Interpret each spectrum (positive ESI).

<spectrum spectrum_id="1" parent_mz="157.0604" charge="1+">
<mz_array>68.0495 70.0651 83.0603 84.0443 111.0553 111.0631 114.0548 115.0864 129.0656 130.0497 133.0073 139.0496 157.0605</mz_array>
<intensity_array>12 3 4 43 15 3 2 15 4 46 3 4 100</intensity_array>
<ann>"C4H6N+ (loss of C2H3NO3)" "C4H8N+ (loss of C2HNO3)" "C4H7N2+ (loss of C2H2O3)" "C4H6NO+ (loss of C2H3NO2)" "C5H7N2O+ (loss of CH2O2)" "" "C5H8NO2+ (loss of HNCO)" "" "C5H9N2O2+ (loss of CO)" "C5H8NO3+ (loss of HCN)" "" "C6H7N2O2+ (loss of H2O)" "C6H9N2O3+ precursor"</ann>
</spectrum>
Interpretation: Composition C6H9N2O3+; not identified further. Observed at 1.8 min.

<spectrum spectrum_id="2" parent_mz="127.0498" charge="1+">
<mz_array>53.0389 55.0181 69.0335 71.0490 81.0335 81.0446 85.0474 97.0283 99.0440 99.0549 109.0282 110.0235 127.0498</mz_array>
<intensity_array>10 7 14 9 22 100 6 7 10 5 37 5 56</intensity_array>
<ann>"C4H5+ (loss of CH2N2O2)" "C3H3O+ (loss of C2H4N2O)" "C4H5O+ (loss of CH2N2O)" "C4H7O+ (loss of CN2O)" "" "C4H5N2+ (loss of CH2O2)" "" "" "" "C4H7N2O+ (loss of CO)" "" "C5H4NO2+ (loss of NH3)" "C5H7N2O2+ precursor"</ann>
</spectrum>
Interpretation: Likely formula C5H6N2O2 ([M+H]+, ion C5H7N2O2+). Observed at 1.9 min.
Possible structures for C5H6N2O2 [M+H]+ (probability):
- 4-imidazoleacetic acid, O=C(O)Cc1cnc[nH]1 (0.36)
- 4,5-dihydropyrimidine-4-carboxylic acid, O=C(O)C1CC=NC=N1 (0.07)
- other (0.57)

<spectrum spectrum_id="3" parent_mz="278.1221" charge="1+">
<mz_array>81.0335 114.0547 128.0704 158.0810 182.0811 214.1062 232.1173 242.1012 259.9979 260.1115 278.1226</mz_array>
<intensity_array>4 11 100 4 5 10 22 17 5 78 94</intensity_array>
<ann>"C5H5O+" "C5H8NO2+" "C6H10NO2+" "C7H12NO3+" "C9H12NO3+ (loss of C2H8O4)" "C10H16NO4+ (loss of CH2O2 + H2O)" "C10H18NO5+ (loss of CH2O2)" "C11H16NO5+ (loss of 2 H2O)" "" "C11H18NO6+ (loss of H2O)" "C11H20NO7+ precursor"</ann>
</spectrum>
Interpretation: Likely formula C11H19NO7 ([M+H]+, ion C11H20NO7+). Observed at 1.9 min.
Possible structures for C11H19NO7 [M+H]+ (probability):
- N-(1-Deoxy-1-fructosyl)proline, O=C(O)C1CCCN1CC1(O)OC(CO)C(O)C1O (0.26)
- O=C(O)C1CCCN1CC1(O)OCC(O)C(O)C1O (0.16)
- O=C(OCC1OC(O)C(O)C(O)C1O)C1CCCN1 (0.04)
- O=CC(O)C(O)C(O)C(O)CN1CCCC1C(=O)O (in silico) (0.04)
- other (0.50)

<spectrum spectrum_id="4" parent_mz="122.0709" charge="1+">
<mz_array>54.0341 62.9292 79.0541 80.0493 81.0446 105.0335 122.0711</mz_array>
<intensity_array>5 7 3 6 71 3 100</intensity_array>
<ann>"C3H4N+ (loss of C3H4N2)" "" "" "C5H6N+ (loss of CH2N2)" "C4H5N2+ (loss of C2H3N)" "" "C6H8N3+ precursor"</ann>
</spectrum>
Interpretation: Composition C6H8N3+; not identified further. Observed at 1.9 min.

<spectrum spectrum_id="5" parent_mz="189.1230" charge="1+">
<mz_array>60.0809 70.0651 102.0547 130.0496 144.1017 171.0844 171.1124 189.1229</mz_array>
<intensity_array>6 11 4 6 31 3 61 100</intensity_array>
<ann>"C3H10N+" "C4H8N+" "C4H8NO2+ (loss of C4H9NO)" "C5H8NO3+ (loss of C3H9N)" "C7H14NO2+ (loss of CH3NO)" "" "C8H15N2O2+ (loss of H2O)" "C8H17N2O3+ precursor"</ann>
</spectrum>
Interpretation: Likely formula C8H16N2O3 ([M+H]+, ion C8H17N2O3+). Observed at 2.0 min.

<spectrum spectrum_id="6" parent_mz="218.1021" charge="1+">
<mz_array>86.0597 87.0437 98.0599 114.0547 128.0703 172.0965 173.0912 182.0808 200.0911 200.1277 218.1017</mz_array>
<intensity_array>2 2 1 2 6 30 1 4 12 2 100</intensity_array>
<ann>"C4H8NO+" "C4H7O2+" "C5H8NO+" "C5H8NO2+" "C6H10NO2+ (loss of C3H6O3)" "C8H14NO3+ (loss of CH2O2)" "" "C9H12NO3+ (loss of 2 H2O)" "C9H14NO4+ (loss of H2O)" "" "C9H16NO5+ precursor"</ann>
</spectrum>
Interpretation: Likely formula C9H15NO5 ([M+H]+, ion C9H16NO5+). Observed at 2.0 min.
Possible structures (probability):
- CC(C(=O)O)N1CC(O)C(O)C(O)C1CO as [M+H-H2O]+ (0.07)
- O=C(O)C1CCC(O)C2C(O)C(O)CN12 as [M+H]+ (0.06)
- other (0.87)

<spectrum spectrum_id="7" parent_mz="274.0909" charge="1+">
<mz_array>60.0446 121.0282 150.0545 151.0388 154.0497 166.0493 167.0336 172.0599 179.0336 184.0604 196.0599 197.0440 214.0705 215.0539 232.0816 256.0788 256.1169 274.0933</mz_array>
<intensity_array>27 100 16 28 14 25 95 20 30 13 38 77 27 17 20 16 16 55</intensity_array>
<ann>"C2H6NO+" "C7H5O2+" "C8H8NO2+" "C8H7O3+" "C7H8NO3+" "C8H8NO3+" "C8H7O4+" "C7H10NO4+" "C9H7O4+ (loss of C2H9NO3)" "C8H10NO4+ (loss of C3H6O3)" "C9H10NO4+ (loss of C2H6O3)" "C9H9O5+ (loss of C2H7NO2)" "C9H12NO5+ (loss of C2H4O2)" "C9H11O6+ (loss of C2H5NO)" "C9H14NO6+ (loss of C2H2O)" "" "" "C11H16NO7+ precursor"</ann>
</spectrum>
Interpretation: Likely formula C11H19NO9 ([M+H-2H2O]+, ion C11H16NO7+). Observed at 2.0 min.
Possible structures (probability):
- N-acetylneuraminate, CC(=O)NC1C(O)CC(O)(C(=O)O)OC1C(O)C(O)CO as [M+H-2H2O]+ (0.30)
- 5-N-Acetyl-2-deoxy-2,3-didehydro-neuraminic acid, CC(=O)NC1C(O)C=C(C(=O)O)OC1C(O)C(O)CO as [M+H-H2O]+ (0.21)
- N-acetyl-2,7-anhydro-alpha-neuraminic acid, CC(=O)NC1C(O)CC2(C(=O)O)OC(C(O)CO)C1O2 as [M+H-H2O]+ (0.04)
- CC(=O)NC1C2CC(O)(OC1C(O)C(O)CO)C(=O)O2 as [M+H-H2O]+ (0.04)
- other (0.41)

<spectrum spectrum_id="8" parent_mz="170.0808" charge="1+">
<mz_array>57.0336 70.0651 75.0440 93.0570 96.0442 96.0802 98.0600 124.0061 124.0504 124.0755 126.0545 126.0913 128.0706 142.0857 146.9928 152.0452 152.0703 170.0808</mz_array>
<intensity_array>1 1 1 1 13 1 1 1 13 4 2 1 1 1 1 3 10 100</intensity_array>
<ann>"C3H5O+" "C4H8N+" "C3H7O2+ (loss of C5H5NO)" "" "C5H6NO+ (loss of C3H6O2)" "C6H10N+ (loss of C2H2O3)" "C5H8NO+ (loss of C3H4O2)" "" "" "C7H10NO+ (loss of CH2O2)" "" "C7H12NO+ (loss of CO2)" "C6H10NO2+ (loss of C2H2O)" "C7H12NO2+ (loss of CO)" "" "" "C8H10NO2+ (loss of H2O)" "C8H12NO3+ precursor"</ann>
</spectrum>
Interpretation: Composition C8H12NO3+; not identified further. Possibly formed in the source. Observed at 2.0 min.

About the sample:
Organism: Homo sapiens
Preparation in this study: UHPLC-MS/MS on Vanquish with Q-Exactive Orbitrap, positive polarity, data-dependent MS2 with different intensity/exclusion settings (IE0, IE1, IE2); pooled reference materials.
Treatment: vegan diet
Material: stool
Method: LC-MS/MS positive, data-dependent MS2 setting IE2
Extract: wet
Study: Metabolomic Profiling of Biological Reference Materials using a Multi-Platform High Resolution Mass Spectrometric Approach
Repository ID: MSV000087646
